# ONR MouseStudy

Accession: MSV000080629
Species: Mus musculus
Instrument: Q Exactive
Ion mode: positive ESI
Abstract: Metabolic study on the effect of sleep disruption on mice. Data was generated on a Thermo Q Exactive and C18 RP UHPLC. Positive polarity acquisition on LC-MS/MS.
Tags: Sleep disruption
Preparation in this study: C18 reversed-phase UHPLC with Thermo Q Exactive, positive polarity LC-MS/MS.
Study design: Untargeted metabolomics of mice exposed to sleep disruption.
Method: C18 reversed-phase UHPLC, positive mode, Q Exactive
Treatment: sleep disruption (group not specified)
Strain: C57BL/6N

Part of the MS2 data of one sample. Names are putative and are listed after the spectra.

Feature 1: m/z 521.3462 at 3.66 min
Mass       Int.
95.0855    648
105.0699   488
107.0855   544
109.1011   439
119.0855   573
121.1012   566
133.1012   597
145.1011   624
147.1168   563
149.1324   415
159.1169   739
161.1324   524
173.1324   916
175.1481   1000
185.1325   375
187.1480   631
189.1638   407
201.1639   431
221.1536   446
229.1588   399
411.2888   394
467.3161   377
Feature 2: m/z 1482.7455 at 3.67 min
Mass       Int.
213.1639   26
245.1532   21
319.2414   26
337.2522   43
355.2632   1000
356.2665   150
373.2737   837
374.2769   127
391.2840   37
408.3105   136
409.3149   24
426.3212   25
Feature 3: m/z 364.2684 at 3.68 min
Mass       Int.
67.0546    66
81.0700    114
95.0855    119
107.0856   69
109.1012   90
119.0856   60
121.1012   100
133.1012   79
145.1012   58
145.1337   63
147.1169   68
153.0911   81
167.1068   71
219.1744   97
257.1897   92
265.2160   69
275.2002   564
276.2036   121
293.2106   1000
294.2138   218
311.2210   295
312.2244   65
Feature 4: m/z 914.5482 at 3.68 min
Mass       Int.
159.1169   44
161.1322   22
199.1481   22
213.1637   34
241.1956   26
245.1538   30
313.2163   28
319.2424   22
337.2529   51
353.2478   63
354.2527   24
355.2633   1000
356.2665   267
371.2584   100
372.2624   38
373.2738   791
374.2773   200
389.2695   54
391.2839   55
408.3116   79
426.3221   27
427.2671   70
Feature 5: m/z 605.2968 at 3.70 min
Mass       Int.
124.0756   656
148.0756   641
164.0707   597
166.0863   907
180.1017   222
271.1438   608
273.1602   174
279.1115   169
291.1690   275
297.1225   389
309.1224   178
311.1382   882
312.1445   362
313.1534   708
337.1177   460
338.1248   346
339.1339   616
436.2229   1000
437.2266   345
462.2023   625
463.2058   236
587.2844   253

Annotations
1 (521.3462): C30H49O7+; most likely C30H48O7 as [M+H]+. No structure assigned.
Assigned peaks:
- 467.3161 C30H43O4+
- 411.2888 C27H39O3+
- 229.1588 C16H21O+
- 221.1536 C14H21O2+
- 201.1639 C15H21+
- 189.1638 C14H21+
- 187.1480 C14H19+
- 185.1325 C14H17+
- 175.1481 C13H19+
- 173.1324 C13H17+
- 161.1324 C12H17+
- 159.1169 C12H15+
- 149.1324 C11H17+
- 147.1168 C11H15+
- 119.0855 C9H11+
- 109.1011 C8H13+
- 107.0855 C8H11+
- 105.0699 C8H9+
- 95.0855 C7H11+
2 (1482.7455): No annotation.
3 (364.2684): C18H38NO6+; most likely C18H34O6 as [M+NH4]+. No structure assigned.
Assigned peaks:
- 311.2210 C18H31O4+
- 293.2106 C18H29O3+
- 275.2002 C18H27O2+
- 265.2160 C17H29O2+
- 219.1744 C15H23O+
- 167.1068 C10H15O2+
- 153.0911 C9H13O2+
- 147.1169 C11H15+
- 119.0856 C9H11+
- 109.1012 C8H13+
- 107.0856 C8H11+
- 95.0855 C7H11+
- 81.0700 C6H9+
- 67.0546 C5H7+
Candidates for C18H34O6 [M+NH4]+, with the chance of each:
- Phloionic acid, O=C(O)CCCCCCCC(O)C(O)CCCCCCCC(=O)O, p=0.46
- not listed, p=0.54
4 (914.5482): Unknown.
5 (605.2968): C33H41N4O7+; most likely C33H40N4O7 as [M+H]+. No structure assigned. Likely class: Tetrapyrroles and derivatives.
Assigned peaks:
- 587.2844 C33H39N4O6+
- 462.2023 C26H28N3O5+
- 436.2229 C25H30N3O4+
- 339.1339 C19H19N2O4+
- 338.1248 C16H20NO7+
- 337.1177 C19H17N2O4+
- 313.1534 C18H21N2O3+
- 311.1382 C18H19N2O3+
- 309.1224 C18H17N2O3+
- 297.1225 C17H17N2O3+
- 291.1690 C16H23N2O3+
- 279.1115 C17H15N2O2+
- 273.1602 C16H21N2O2+
- 271.1438 C16H19N2O2+
- 180.1017 C10H14NO2+
- 166.0863 C9H12NO2+
- 164.0707 C9H10NO2+
- 148.0756 C9H10NO+
- 124.0756 C7H10NO+
